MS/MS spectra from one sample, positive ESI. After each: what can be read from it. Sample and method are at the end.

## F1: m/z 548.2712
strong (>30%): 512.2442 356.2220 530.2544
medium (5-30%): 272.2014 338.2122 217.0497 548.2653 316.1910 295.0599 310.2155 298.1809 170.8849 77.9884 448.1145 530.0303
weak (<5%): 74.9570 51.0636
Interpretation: Unassigned. RT = 76.2 min

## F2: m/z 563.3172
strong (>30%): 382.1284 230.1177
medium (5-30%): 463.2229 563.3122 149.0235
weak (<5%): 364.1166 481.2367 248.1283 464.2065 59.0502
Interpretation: Not annotated. RT = 76.6 min

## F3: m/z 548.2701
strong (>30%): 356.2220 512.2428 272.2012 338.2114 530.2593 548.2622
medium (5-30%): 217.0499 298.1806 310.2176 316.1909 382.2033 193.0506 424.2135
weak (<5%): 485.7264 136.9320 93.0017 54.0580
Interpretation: Unknown. RT = 76.3 min

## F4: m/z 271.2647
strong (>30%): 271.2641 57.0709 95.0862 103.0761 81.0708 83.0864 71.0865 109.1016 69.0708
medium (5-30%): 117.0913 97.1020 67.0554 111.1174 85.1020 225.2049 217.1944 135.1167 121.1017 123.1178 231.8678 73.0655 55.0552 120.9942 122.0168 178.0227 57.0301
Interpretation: C17H35O2+; most likely C17H34O2 as [M+H]+. No structure assigned. RT = 76.3 min.
Annotated peaks: 55.0552: C4H7+; 57.0709: C4H9+; 67.0554: C5H7+; 69.0708: C5H9+; 71.0865: C5H11+; 73.0655: C4H9O+; 81.0708: C6H9+; 83.0864: C6H11+; 85.1020: C6H13+; 95.0862: C7H11+; 97.1020: C7H13+; 103.0761: C5H11O2+; 109.1016: C8H13+; 111.1174: C8H15+; 117.0913: C6H13O2+; 121.1017: C9H13+; 123.1178: C9H15+; 135.1167: C10H15+; 271.2641: C17H35O2+ precursor

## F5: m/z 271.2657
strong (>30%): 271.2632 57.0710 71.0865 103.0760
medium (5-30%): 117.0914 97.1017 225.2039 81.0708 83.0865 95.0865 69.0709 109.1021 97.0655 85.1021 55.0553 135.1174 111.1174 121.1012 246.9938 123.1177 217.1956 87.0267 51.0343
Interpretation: C17H35O2+; most likely C17H34O2 as [M+H]+. No structure assigned. RT = 76.2 min.
Structure candidates for C17H34O2 [M+H]+, most likely first: 0.37 Methyl hexadecanoate, CCCCCCCCCCCCCCCC(=O)OC; 0.63 none of these
Annotated peaks: 55.0553: C4H7+; 57.0710: C4H9+; 69.0709: C5H9+; 71.0865: C5H11+; 81.0708: C6H9+; 83.0865: C6H11+; 85.1021: C6H13+; 95.0865: C7H11+; 97.0655: C6H9O+; 97.1017: C7H13+; 103.0760: C5H11O2+; 109.1021: C8H13+; 111.1174: C8H15+; 117.0914: C6H13O2+; 121.1012: C9H13+; 123.1177: C9H15+; 135.1174: C10H15+; 271.2632: C17H35O2+ precursor

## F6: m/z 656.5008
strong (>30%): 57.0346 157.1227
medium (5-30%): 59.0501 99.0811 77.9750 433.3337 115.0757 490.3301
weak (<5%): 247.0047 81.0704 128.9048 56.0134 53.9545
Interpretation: C33H70NO11+; most likely C33H66O11 as [M+NH4]+. No structure assigned. RT = 76.2 min.
Structure candidates for C33H66O11 [M+NH4]+, most likely first: 0.10 C=CCOCC(C)OCC(C)OCC(C)OCC(C)OCC(C)OCC(C)OCC(C)OCC(C)OCC(C)OCC(C)O (in silico); 0.08 C=CCOC(C)COC(C)COC(C)COC(C)COC(C)COC(C)COC(C)COC(C)COC(C)COC(C)CO (in silico); 0.03 CCC(C)(C)C(=O)OCC(C)OCC(C)OCC(C)OCC(C)OCC(C)OCC(C)OCC(C)OCC(C)OCC(C)O; 0.03 C=CCOCCCOCCCOCCCOCCCOCCCOCCCOCCCOCCCOCCCOCC(C)O; 0.76 none of these
Annotated peaks: 57.0346: C3H5O+; 59.0501: C3H7O+; 81.0704: C6H9+; 99.0811: C6H11O+; 115.0757: C6H11O2+; 157.1227: C9H17O2+

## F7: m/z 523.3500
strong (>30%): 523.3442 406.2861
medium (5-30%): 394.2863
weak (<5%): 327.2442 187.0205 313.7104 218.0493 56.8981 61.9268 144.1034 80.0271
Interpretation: Unassigned. RT = 76.5 min

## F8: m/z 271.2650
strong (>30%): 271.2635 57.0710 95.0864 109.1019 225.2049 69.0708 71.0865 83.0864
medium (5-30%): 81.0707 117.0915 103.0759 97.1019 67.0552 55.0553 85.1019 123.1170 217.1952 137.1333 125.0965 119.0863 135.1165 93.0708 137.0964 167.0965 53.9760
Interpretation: C17H35O2+; most likely C17H34O2 as [M+H]+. No structure assigned. RT = 76.3 min.
Annotated peaks: 55.0553: C4H7+; 57.0710: C4H9+; 67.0552: C5H7+; 69.0708: C5H9+; 71.0865: C5H11+; 81.0707: C6H9+; 83.0864: C6H11+; 85.1019: C6H13+; 93.0708: C7H9+; 95.0864: C7H11+; 97.1019: C7H13+; 103.0759: C5H11O2+; 109.1019: C8H13+; 117.0915: C6H13O2+; 123.1170: C9H15+; 125.0965: C8H13O+; 135.1165: C10H15+; 137.1333: C10H17+; 271.2635: C17H35O2+ precursor

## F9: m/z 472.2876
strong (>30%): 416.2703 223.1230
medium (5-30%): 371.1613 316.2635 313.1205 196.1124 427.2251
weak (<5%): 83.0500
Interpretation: No confident match or formula. RT = 76.5 min

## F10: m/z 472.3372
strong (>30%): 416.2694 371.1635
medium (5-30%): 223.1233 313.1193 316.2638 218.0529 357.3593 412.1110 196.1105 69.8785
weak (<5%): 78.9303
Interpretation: Unknown. RT = 76.4 min

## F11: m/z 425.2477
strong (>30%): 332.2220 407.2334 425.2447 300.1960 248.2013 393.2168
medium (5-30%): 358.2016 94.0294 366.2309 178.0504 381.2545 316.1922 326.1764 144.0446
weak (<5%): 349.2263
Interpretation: Composition C25H33N2O4+; not identified further. RT = 76.3 min.
Annotated peaks: 94.0294: C5H4NO+; 144.0446: C9H6NO+; 178.0504: C9H8NO3+; 248.2013: C16H26NO+; 300.1960: C19H26NO2+; 316.1922: C19H26NO3+; 326.1764: C20H24NO3+ (loss of C5H9NO); 332.2220: C20H30NO3+ (loss of C5H3NO); 358.2016: C21H28NO4+ (loss of C4H5N); 366.2309: C23H30N2O2+•; 381.2545: C24H33N2O2+ (loss of CO2); 393.2168: C24H29N2O3+ (loss of CH4O); 407.2334: C25H31N2O3+ (loss of H2O); 425.2447: C25H33N2O4+ precursor

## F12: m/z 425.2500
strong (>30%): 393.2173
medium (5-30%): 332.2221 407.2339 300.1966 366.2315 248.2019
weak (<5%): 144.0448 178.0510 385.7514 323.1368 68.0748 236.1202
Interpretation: Unknown. RT = 76.4 min

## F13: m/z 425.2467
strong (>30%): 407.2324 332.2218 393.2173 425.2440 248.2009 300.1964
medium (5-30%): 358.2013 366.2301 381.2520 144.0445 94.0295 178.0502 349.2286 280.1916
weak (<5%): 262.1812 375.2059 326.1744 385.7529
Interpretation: Composition C25H33N2O4+; not identified further. RT = 76.3 min.
Annotated peaks: 94.0295: C5H4NO+; 144.0445: C9H6NO+; 178.0502: C9H8NO3+; 248.2009: C16H26NO+; 262.1812: C16H24NO2+; 280.1916: C16H26NO3+; 300.1964: C19H26NO2+; 332.2218: C20H30NO3+ (loss of C5H3NO); 349.2286: C23H29N2O+ (loss of C2H4O3); 358.2013: C21H28NO4+ (loss of C4H5N); 366.2301: C23H30N2O2+•; 375.2059: C24H27N2O2+ (loss of CH6O2); 393.2173: C24H29N2O3+ (loss of CH4O); 407.2324: C25H31N2O3+ (loss of H2O); 425.2440: C25H33N2O4+ precursor

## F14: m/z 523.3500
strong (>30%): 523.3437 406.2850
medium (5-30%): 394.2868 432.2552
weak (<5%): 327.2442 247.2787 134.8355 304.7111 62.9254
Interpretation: Unknown. RT = 76.6 min

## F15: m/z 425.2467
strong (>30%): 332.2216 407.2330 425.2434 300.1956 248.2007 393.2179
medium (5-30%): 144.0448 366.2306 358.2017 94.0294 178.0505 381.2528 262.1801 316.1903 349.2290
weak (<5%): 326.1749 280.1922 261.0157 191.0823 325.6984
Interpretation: Composition C25H33N2O4+; not identified further. RT = 76.3 min.
Annotated peaks: 94.0294: C5H4NO+; 144.0448: C9H6NO+; 178.0505: C9H8NO3+; 248.2007: C16H26NO+; 262.1801: C16H24NO2+; 280.1922: C16H26NO3+; 300.1956: C19H26NO2+; 316.1903: C19H26NO3+; 326.1749: C20H24NO3+ (loss of C5H9NO); 332.2216: C20H30NO3+ (loss of C5H3NO); 349.2290: C23H29N2O+ (loss of C2H4O3); 358.2017: C21H28NO4+ (loss of C4H5N); 366.2306: C23H30N2O2+•; 381.2528: C24H33N2O2+ (loss of CO2); 393.2179: C24H29N2O3+ (loss of CH4O); 407.2330: C25H31N2O3+ (loss of H2O); 425.2434: C25H33N2O4+ precursor

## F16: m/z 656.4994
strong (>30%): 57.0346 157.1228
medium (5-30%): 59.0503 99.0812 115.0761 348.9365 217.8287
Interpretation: C33H70NO11+; most likely C33H66O11 as [M+NH4]+. No structure assigned. RT = 76.3 min.
Structure candidates for C33H66O11 [M+NH4]+, most likely first: 0.10 C=CCOCC(C)OCC(C)OCC(C)OCC(C)OCC(C)OCC(C)OCC(C)OCC(C)OCC(C)OCC(C)O (in silico); 0.08 C=CCOC(C)COC(C)COC(C)COC(C)COC(C)COC(C)COC(C)COC(C)COC(C)COC(C)CO (in silico); 0.03 CCC(C)(C)C(=O)OCC(C)OCC(C)OCC(C)OCC(C)OCC(C)OCC(C)OCC(C)OCC(C)OCC(C)O; 0.03 C=CCOCCCOCCCOCCCOCCCOCCCOCCCOCCCOCCCOCCCOCC(C)O; 0.76 none of these
Annotated peaks: 57.0346: C3H5O+; 99.0812: C6H11O+; 115.0761: C6H11O2+; 157.1228: C9H17O2+

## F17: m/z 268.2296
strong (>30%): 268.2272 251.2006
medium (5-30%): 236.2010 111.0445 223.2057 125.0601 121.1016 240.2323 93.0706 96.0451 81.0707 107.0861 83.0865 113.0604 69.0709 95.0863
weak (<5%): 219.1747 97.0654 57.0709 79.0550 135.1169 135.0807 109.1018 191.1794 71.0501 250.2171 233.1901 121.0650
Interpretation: Composition C16H30NO2+; not identified further. RT = 76.6 min.
Annotated peaks: 57.0709: C4H9+; 69.0709: C5H9+; 71.0501: C4H7O+; 79.0550: C6H7+; 81.0707: C6H9+; 83.0865: C6H11+; 93.0706: C7H9+; 95.0863: C7H11+; 96.0451: C5H6NO+; 97.0654: C6H9O+; 107.0861: C8H11+; 109.1018: C8H13+; 111.0445: C6H7O2+; 113.0604: C6H9O2+; 121.0650: C8H9O+; 121.1016: C9H13+; 125.0601: C7H9O2+; 135.0807: C9H11O+; 135.1169: C10H15+; 191.1794: C14H23+ (loss of C2H7NO2); 219.1747: C15H23O+ (loss of CH7NO); 223.2057: C15H27O+ (loss of CH3NO); 233.1901: C16H25O+ (loss of H2O + NH3); 236.2010: C15H26NO+ (loss of CH4O); 240.2323: C15H30NO+ (loss of CO); 250.2171: C16H28NO+ (loss of H2O); 251.2006: C16H27O2+ (loss of NH3); 268.2272: C16H30NO2+ precursor

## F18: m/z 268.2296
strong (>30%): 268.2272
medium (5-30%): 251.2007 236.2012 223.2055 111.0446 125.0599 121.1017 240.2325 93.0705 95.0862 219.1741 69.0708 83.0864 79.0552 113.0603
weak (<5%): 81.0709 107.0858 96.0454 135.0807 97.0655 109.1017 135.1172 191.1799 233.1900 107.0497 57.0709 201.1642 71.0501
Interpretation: Composition C16H30NO2+; not identified further. RT = 76.5 min.
Annotated peaks: 57.0709: C4H9+; 69.0708: C5H9+; 71.0501: C4H7O+; 79.0552: C6H7+; 81.0709: C6H9+; 83.0864: C6H11+; 93.0705: C7H9+; 95.0862: C7H11+; 96.0454: C5H6NO+; 97.0655: C6H9O+; 107.0497: C7H7O+; 107.0858: C8H11+; 109.1017: C8H13+; 111.0446: C6H7O2+; 113.0603: C6H9O2+; 121.1017: C9H13+; 125.0599: C7H9O2+; 135.0807: C9H11O+; 135.1172: C10H15+; 191.1799: C14H23+ (loss of C2H7NO2); 201.1642: C15H21+ (loss of CH9NO2); 219.1741: C15H23O+ (loss of CH7NO); 223.2055: C15H27O+ (loss of CH3NO); 233.1900: C16H25O+ (loss of H2O + NH3); 236.2012: C15H26NO+ (loss of CH4O); 240.2325: C15H30NO+ (loss of CO); 251.2007: C16H27O2+ (loss of NH3); 268.2272: C16H30NO2+ precursor

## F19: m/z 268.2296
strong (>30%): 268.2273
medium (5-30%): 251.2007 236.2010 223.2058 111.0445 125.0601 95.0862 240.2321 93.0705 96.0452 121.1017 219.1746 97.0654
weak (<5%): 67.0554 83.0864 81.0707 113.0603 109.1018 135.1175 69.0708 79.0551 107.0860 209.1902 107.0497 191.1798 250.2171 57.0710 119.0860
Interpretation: Composition C16H30NO2+; not identified further. RT = 76.6 min.
Annotated peaks: 57.0710: C4H9+; 67.0554: C5H7+; 69.0708: C5H9+; 79.0551: C6H7+; 81.0707: C6H9+; 83.0864: C6H11+; 93.0705: C7H9+; 95.0862: C7H11+; 96.0452: C5H6NO+; 97.0654: C6H9O+; 107.0497: C7H7O+; 107.0860: C8H11+; 109.1018: C8H13+; 111.0445: C6H7O2+; 113.0603: C6H9O2+; 119.0860: C9H11+; 121.1017: C9H13+; 125.0601: C7H9O2+; 135.1175: C10H15+; 191.1798: C14H23+ (loss of C2H7NO2); 209.1902: C14H25O+ (loss of C2H5NO); 219.1746: C15H23O+ (loss of CH7NO); 223.2058: C15H27O+ (loss of CH3NO); 236.2010: C15H26NO+ (loss of CH4O); 240.2321: C15H30NO+ (loss of CO); 250.2171: C16H28NO+ (loss of H2O); 251.2007: C16H27O2+ (loss of NH3); 268.2273: C16H30NO2+ precursor

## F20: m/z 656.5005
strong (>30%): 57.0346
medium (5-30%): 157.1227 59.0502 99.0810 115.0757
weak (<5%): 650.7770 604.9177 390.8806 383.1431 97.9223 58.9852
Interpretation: C33H70NO11+; most likely C33H66O11 as [M+NH4]+. No structure assigned. RT = 76.3 min.
Structure candidates for C33H66O11 [M+NH4]+, most likely first: 0.10 C=CCOCC(C)OCC(C)OCC(C)OCC(C)OCC(C)OCC(C)OCC(C)OCC(C)OCC(C)OCC(C)O (in silico); 0.08 C=CCOC(C)COC(C)COC(C)COC(C)COC(C)COC(C)COC(C)COC(C)COC(C)COC(C)CO (in silico); 0.03 CCC(C)(C)C(=O)OCC(C)OCC(C)OCC(C)OCC(C)OCC(C)OCC(C)OCC(C)OCC(C)OCC(C)O; 0.03 C=CCOCCCOCCCOCCCOCCCOCCCOCCCOCCCOCCCOCCCOCC(C)O; 0.76 none of these
Annotated peaks: 57.0346: C3H5O+; 59.0502: C3H7O+; 99.0810: C6H11O+; 115.0757: C6H11O2+; 157.1227: C9H17O2+

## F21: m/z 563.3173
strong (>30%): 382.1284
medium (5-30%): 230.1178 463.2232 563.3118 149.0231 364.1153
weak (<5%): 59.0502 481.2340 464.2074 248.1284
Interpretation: Unassigned. RT = 76.6 min

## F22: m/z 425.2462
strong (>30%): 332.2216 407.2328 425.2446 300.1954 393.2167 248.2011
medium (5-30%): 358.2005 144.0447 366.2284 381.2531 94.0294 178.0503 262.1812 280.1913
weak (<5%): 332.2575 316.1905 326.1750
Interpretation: Composition C25H33N2O4+; not identified further. RT = 76.3 min.
Annotated peaks: 94.0294: C5H4NO+; 144.0447: C9H6NO+; 178.0503: C9H8NO3+; 248.2011: C16H26NO+; 262.1812: C16H24NO2+; 280.1913: C16H26NO3+; 300.1954: C19H26NO2+; 316.1905: C19H26NO3+; 332.2216: C20H30NO3+ (loss of C5H3NO); 358.2005: C21H28NO4+ (loss of C4H5N); 381.2531: C24H33N2O2+ (loss of CO2); 393.2167: C24H29N2O3+ (loss of CH4O); 407.2328: C25H31N2O3+ (loss of H2O); 425.2446: C25H33N2O4+ precursor

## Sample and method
Organism or sample type: Streptomyces coelicolor
Mass spectrometer: Diones UltiMate 3000
Preparation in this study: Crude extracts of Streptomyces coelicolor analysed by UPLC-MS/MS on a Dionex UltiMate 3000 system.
Project: Streptomyces data August 2019
